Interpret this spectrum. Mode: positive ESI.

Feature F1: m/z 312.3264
TALL [over 30%]: 312.3267 [C20H42NO+ precursor]
MEDIUM [10 to 30%]: 88.0760 [C4H10NO+]
SHORT [up to 10%]: 85.0970, 149.0588, 270.2791 [C17H36NO+], 310.3104
Call: Ion C20H42NO+, likely [M+H]+ of C20H41NO; structure open. (p = 0.85). tR 565 s.
Possible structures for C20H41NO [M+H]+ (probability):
- 4-hexadecylmorpholine, CCCCCCCCCCCCCCCCN1CCOCC1 (15%)
- something else (85%)

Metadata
Source given for the study: food metagenome
Mass spectrometer: maXis
Material: food
Method: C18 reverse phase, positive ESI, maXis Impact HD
Extract: ethanol-water
Project: GFOP - Food - Plate1-26;28
